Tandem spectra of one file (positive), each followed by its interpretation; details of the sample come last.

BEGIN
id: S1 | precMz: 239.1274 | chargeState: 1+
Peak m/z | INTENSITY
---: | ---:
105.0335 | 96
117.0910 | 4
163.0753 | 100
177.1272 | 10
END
C13H19O4+; most likely C13H18O4 as [M+H]+. No structure assigned. Likely class: Benzene and substituted derivatives. Retention time: 3.5 min.
Peak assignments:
105.0335: C7H5O+
117.0910: C6H13O2+
163.0753: C10H11O2+
177.1272: C12H17O+

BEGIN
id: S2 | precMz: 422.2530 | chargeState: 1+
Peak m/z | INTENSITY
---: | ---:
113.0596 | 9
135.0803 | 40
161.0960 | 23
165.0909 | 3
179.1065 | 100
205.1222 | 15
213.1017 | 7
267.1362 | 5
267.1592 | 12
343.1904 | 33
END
C23H36NO6+; most likely C23H32O6 as [M+NH4]+. No structure assigned. Likely class: Benzene and substituted derivatives. Retention time: 3.5 min.
Candidates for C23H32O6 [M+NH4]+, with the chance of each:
CC(C)(c1ccc(OCCO)cc1)c1ccc(OCCOCCOCCO)cc1 (in silico): 8%
CC(C)(c1ccc(OCCOCCO)cc1)c1ccc(OCCOCCO)cc1: 4%
CC(O)OCCOc1ccc(C(C)(C)c2ccc(OCCOC(C)O)cc2)cc1: 3%
none of these: 85%
Peak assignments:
113.0596: C6H9O2+
135.0803: C9H11O+
161.0960: C11H13O+
179.1065: C11H15O2+
205.1222: C13H17O2+
267.1592: C15H23O4+
343.1904: C21H27O4+

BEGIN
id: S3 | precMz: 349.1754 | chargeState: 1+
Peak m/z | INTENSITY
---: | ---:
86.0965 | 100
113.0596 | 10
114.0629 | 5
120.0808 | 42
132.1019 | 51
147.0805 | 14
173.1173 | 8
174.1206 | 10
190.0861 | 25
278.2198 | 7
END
C18H25N2O5+; most likely C18H24N2O5 as [M+H]+. No structure assigned. Likely class: Carboxylic acids and derivatives. Retention time: 3.5 min.
Peak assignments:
86.0965: C5H12N+
113.0596: C6H9O2+
120.0808: C8H10N+
132.1019: C6H14NO2+
147.0805: C10H11O+
173.1173: C9H17O3+
190.0861: C11H12NO2+

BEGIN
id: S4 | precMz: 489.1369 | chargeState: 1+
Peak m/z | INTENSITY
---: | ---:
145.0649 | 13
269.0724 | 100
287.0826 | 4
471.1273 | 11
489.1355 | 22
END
No confident match or formula. Retention time: 3.6 min.

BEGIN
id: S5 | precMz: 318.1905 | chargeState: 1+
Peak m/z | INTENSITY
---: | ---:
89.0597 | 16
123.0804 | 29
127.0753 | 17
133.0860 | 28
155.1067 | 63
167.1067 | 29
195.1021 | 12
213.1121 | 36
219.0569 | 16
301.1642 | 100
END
C15H28NO6+; most likely C15H24O6 as [M+NH4]+. No structure assigned. Retention time: 3.7 min.
Peak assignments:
89.0597: C4H9O2+
123.0804: C8H11O+
127.0753: C7H11O2+
133.0860: C6H13O3+
155.1067: C9H15O2+
167.1067: C10H15O2+
213.1121: C11H17O4+
301.1642: C15H25O6+

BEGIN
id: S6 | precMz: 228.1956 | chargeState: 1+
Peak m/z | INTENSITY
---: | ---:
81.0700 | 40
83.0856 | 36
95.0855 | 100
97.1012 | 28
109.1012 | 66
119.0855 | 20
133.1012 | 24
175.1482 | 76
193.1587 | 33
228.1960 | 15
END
Ion formula C13H26NO2+; adduct and structure open. Retention time: 3.7 min.
Peak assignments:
81.0700: C6H9+
83.0856: C6H11+
95.0855: C7H11+
97.1012: C7H13+
109.1012: C8H13+
119.0855: C9H11+
133.1012: C10H13+
175.1482: C13H19+
193.1587: C13H21O+
228.1960: C13H26NO2+ (precursor)

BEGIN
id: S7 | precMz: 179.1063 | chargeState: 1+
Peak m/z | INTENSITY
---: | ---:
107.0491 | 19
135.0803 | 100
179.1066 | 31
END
Ion formula C11H15O2+; adduct and structure open. Retention time: 3.7 min.
Candidates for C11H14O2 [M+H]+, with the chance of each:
3-(4-hydroxyphenyl)-3-methylbutanal, CC(C)(CC=O)c1ccc(O)cc1: 21%
2,4,4-trimethyl-1,3-benzodioxine, CC1Oc2ccccc2C(C)(C)O1: 3%
none of these: 76%
Peak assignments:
107.0491: C7H7O+
135.0803: C9H11O+
179.1066: C11H15O2+ (precursor)

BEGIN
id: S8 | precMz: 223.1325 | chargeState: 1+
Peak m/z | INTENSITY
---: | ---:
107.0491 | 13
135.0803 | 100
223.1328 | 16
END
Ion formula C13H19O3+; adduct and structure open. Retention time: 3.7 min.
Peak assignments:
107.0491: C7H7O+
135.0803: C9H11O+
223.1328: C13H19O3+ (precursor)

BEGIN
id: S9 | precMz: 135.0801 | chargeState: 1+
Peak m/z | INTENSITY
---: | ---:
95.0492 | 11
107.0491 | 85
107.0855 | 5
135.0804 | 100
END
Ion formula C9H11O+; adduct and structure open. Likely class: Phenol ethers. Retention time: 3.7 min.
Peak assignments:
95.0492: C6H7O+
107.0491: C7H7O+
107.0855: C8H11+
135.0804: C9H11O+ (precursor)

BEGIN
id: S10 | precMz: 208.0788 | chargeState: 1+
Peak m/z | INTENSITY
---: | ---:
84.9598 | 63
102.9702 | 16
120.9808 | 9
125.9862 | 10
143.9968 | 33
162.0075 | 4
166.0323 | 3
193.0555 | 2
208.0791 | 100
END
No confident match or formula. Retention time: 3.8 min.

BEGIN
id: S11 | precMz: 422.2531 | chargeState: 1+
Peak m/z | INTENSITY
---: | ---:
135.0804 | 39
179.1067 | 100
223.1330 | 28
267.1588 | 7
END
C23H36NO6+; most likely C23H32O6 as [M+NH4]+. No structure assigned. Retention time: 3.8 min.
Candidates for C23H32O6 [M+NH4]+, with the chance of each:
CC(C)(c1ccc(OCCOCCO)cc1)c1ccc(OCCOCCO)cc1: 18%
CC(C)(c1ccc(OCCO)cc1)c1ccc(OCCOCCOCCO)cc1 (in silico): 18%
none of these: 64%
Peak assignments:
135.0804: C9H11O+
179.1067: C11H15O2+
223.1330: C13H19O3+
267.1588: C15H23O4+

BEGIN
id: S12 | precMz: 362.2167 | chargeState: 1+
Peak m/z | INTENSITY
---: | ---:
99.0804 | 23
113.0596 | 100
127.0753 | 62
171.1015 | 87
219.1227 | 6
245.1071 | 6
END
C17H32NO7+; most likely C17H28O7 as [M+NH4]+. No structure assigned. Retention time: 3.8 min.
Peak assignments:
99.0804: C6H11O+
113.0596: C6H9O2+
127.0753: C7H11O2+
171.1015: C9H15O3+
219.1227: C10H19O5+

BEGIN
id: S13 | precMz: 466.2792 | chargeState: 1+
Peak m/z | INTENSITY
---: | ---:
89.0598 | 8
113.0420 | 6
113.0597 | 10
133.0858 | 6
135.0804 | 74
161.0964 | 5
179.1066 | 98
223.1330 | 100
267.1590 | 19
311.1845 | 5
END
C25H40NO7+; most likely C25H36O7 as [M+NH4]+. No structure assigned. Retention time: 3.9 min.
Candidates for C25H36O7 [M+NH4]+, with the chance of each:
CC(C)(c1ccc(OCCOCCO)cc1)c1ccc(OCCOCCOCCO)cc1 (in silico): 21%
none of these: 79%
Peak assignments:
113.0597: C6H9O2+
135.0804: C9H11O+
161.0964: C11H13O+
179.1066: C11H15O2+
223.1330: C13H19O3+
267.1590: C15H23O4+
311.1845: C17H27O5+

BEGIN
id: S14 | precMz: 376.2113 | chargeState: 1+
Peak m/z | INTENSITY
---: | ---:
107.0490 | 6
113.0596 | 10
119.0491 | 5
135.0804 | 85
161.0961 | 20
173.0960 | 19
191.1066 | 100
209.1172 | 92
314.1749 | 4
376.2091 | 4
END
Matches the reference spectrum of Bisphenol A (2,3-dihydroxypropyl) glycidyl ether. Formula C21H26O5, ion [M+NH4]+, structure CC(C)(c1ccc(OCC(O)CO)cc1)c1ccc(OCC2CO2)cc1. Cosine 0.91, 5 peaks. Retention time: 3.9 min.
Peak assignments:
135.0804: C9H11O+
161.0961: C11H13O+
173.0960: C12H13O+
191.1066: C12H15O2+ (*C(C)(C)c1ccc(OCC2CO2)cc1)
209.1172: C12H17O3+ (*C(C)(C)c1ccc(OCC(O)CO)cc1)
376.2091: C21H30NO5+ (precursor)

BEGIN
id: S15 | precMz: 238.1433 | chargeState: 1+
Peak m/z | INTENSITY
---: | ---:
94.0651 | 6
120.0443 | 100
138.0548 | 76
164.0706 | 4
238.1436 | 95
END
C13H20NO3+; most likely C13H19NO3 as [M+H]+. No structure assigned. Retention time: 3.9 min.
Candidates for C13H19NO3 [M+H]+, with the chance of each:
2-butoxyethyl 4-aminobenzoate, CCCCOCCOC(=O)c1ccc(N)cc1: 25%
none of these: 75%
Peak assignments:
94.0651: C6H8N+
120.0443: C7H6NO+
138.0548: C7H8NO2+
164.0706: C9H10NO2+
238.1436: C13H20NO3+ (precursor)

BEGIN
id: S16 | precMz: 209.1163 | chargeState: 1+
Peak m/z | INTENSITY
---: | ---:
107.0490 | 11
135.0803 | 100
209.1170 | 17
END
Ion formula C12H17O3+; adduct and structure open. Retention time: 4.1 min.
Peak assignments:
107.0490: C7H7O+
135.0803: C9H11O+
209.1170: C12H17O3+ (precursor)

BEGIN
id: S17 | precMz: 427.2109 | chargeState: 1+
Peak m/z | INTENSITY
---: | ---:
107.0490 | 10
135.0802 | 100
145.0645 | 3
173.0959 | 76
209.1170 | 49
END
Ion formula C25H31O6+; adduct and structure open. Retention time: 4.1 min.
Peak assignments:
107.0490: C7H7O+
135.0802: C9H11O+
173.0959: C12H13O+
209.1170: C12H17O3+

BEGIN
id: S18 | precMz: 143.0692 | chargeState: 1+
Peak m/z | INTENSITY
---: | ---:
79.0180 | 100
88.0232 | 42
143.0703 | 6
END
Ion formula C7H11O3+; adduct and structure open. Retention time: 4.1 min.
Candidates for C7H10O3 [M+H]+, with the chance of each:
Glycidyl methacrylate, C=C(C)C(=O)OCC1CO1: 15%
Diallyl carbonate, C=CCOC(=O)OCC=C: 4%
none of these: 81%
Peak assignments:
79.0180: C5H3O+
143.0703: C7H11O3+ (precursor)

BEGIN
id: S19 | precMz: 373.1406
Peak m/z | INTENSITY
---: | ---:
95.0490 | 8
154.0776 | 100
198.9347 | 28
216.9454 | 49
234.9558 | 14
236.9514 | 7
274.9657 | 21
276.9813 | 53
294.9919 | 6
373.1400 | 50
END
No annotation. Retention time: 4.2 min.

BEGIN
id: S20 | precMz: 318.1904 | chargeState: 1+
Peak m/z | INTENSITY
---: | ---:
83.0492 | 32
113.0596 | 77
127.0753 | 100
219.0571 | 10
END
C15H28NO6+; most likely C15H24O6 as [M+NH4]+. No structure assigned. Retention time: 4.2 min.
Candidates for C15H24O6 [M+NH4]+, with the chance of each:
C=C(C)C(=O)OCCOCCOCCOC(=O)C(C)=CC (in silico): 21%
none of these: 79%
Peak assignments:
83.0492: C5H7O+
113.0596: C6H9O2+
127.0753: C7H11O2+

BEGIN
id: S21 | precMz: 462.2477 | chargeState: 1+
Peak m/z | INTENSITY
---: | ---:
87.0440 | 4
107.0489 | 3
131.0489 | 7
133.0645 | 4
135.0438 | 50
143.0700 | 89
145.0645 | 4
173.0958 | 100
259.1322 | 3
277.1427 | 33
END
C25H36NO7+; most likely C25H32O7 as [M+NH4]+. No structure assigned. Retention time: 4.3 min.
Candidates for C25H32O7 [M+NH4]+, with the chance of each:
C=C(C)C(=O)OCC(O)COc1ccc(C(C)(C)c2ccc(OCC(O)CO)cc2)cc1 (in silico): 22%
none of these: 78%
Peak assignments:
131.0489: C9H7O+
135.0438: C8H7O2+
143.0700: C7H11O3+
173.0958: C12H13O+
277.1427: C16H21O4+

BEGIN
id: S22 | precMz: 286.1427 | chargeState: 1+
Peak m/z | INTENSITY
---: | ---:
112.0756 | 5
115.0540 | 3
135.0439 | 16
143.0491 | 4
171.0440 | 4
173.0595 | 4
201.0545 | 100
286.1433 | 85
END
[M+H]+, C17H19NO3, O=C(C=CC=Cc1ccc2c(c1)OCO2)N1CCCCC1, Piperine [level 2] Stereochemistry is not determined. Retention time: 4.3 min.
Peak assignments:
112.0756: C6H10NO+ (*C(=O)N1CCCCC1)
115.0540: C9H7+
135.0439: C8H7O2+
143.0491: C10H7O+
171.0440: C11H7O2+
173.0595: C11H9O2+ (*C=CC=Cc1ccc2c(c1)OCO2)
201.0545: C12H9O3+ (*C(=O)C=CC=Cc1ccc2c(c1)OCO2)
286.1433: C17H20NO3+ (precursor)

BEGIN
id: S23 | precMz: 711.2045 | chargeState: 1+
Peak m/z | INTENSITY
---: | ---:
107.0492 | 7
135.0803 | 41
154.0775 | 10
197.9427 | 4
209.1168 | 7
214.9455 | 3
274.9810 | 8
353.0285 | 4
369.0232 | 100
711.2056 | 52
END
No annotation. Retention time: 4.3 min.

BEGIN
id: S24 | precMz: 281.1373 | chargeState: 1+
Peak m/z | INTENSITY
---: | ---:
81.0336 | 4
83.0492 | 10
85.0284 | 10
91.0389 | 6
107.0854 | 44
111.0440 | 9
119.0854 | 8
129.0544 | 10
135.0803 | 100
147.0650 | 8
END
Ion formula C15H21O5+; adduct and structure open. Retention time: 4.5 min.
Candidates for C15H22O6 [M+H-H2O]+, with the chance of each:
Cc1ccc(C2OC(CO)C(O)C(C(O)CO)O2)cc1C: 9%
Cc1ccc(C2OCC(O)C(C(O)C(O)CO)O2)c(C)c1: 5%
none of these: 86%
Peak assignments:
81.0336: C5H5O+
83.0492: C5H7O+
85.0284: C4H5O2+
91.0389: C3H7O3+
107.0854: C8H11+
111.0440: C6H7O2+
119.0854: C9H11+
129.0544: C6H9O3+
135.0803: C9H11O+
147.0650: C6H11O4+

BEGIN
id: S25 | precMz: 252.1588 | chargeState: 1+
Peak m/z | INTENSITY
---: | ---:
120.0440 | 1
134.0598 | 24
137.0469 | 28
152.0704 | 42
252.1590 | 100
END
Ion formula C14H22NO3+; adduct and structure open. Retention time: 4.5 min.
Peak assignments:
134.0598: C8H8NO+
137.0469: C7H7NO2+•
152.0704: C8H10NO2+
252.1590: C14H22NO3+ (precursor)

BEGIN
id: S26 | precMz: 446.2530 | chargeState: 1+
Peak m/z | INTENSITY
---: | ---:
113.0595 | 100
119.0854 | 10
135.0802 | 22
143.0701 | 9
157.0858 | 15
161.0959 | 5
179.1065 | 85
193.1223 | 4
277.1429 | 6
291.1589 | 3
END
C25H36NO6+; most likely C25H32O6 as [M+NH4]+. No structure assigned. Retention time: 4.6 min.
Candidates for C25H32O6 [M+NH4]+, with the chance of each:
C=C(C)C(=O)OCCOCCOc1ccc(C(C)(C)c2ccc(OCCO)cc2)cc1: 46%
none of these: 54%
Peak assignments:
113.0595: C6H9O2+
119.0854: C9H11+
135.0802: C9H11O+
143.0701: C7H11O3+
157.0858: C8H13O3+
161.0959: C11H13O+
179.1065: C11H15O2+
193.1223: C12H17O2+
277.1429: C16H21O4+

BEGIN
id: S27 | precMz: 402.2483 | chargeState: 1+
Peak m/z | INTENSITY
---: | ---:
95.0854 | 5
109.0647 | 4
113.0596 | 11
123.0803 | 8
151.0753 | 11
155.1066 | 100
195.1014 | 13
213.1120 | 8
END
C20H36NO7+; most likely C20H32O7 as [M+NH4]+. No structure assigned. Retention time: 4.7 min.
Candidates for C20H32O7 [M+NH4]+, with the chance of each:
mbas#3, CC=C(C)C(=O)OC1CC(O)C(OC(C)CCCCC=CC(=O)O)OC1C: 8%
CCCCC(O)C=CC(=O)OC1C(C)OC2(CO)CC(C)C(=O)OC2C1C: 4%
none of these: 88%
Peak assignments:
95.0854: C7H11+
109.0647: C7H9O+
113.0596: C6H9O2+
123.0803: C8H11O+
151.0753: C9H11O2+
155.1066: C9H15O2+
195.1014: C11H15O3+
213.1120: C11H17O4+

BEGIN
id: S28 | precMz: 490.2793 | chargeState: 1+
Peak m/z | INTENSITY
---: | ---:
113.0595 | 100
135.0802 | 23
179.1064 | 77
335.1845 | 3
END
C27H40NO7+; most likely C27H36O7 as [M+NH4]+. No structure assigned. Retention time: 4.9 min.
Peak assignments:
113.0595: C6H9O2+
135.0802: C9H11O+
179.1064: C11H15O2+

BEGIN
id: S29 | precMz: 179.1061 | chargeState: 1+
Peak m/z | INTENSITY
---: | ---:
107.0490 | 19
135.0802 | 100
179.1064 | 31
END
Ion formula C11H15O2+; adduct and structure open. Possibly formed in the source. Retention time: 4.9 min.
Peak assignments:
107.0490: C7H7O+
135.0802: C9H11O+
179.1064: C11H15O2+ (precursor)

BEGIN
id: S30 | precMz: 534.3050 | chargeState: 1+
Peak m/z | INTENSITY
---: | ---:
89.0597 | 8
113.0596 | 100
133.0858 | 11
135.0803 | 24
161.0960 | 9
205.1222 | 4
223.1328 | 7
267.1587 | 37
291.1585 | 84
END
C29H44NO8+; most likely C29H40O8 as [M+NH4]+. No structure assigned. Likely class: Benzene and substituted derivatives. Retention time: 4.9 min.
Candidates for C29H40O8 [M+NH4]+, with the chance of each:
C=C(C)C(=O)OCCOCCOc1ccc(C(C)(C)c2ccc(OCCOCCOCCO)cc2)cc1 (in silico): 21%
none of these: 79%
Peak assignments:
113.0596: C6H9O2+
135.0803: C9H11O+
161.0960: C11H13O+
223.1328: C13H19O3+
267.1587: C15H23O4+
291.1585: C17H23O4+

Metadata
Sample origin: Homo sapiens
Acquired on: Q Exactive
Preparation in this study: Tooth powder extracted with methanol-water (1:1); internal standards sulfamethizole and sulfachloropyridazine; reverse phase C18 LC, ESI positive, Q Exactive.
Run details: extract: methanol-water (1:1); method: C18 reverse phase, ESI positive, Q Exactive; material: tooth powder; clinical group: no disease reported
Project: phase2 1000 teeth
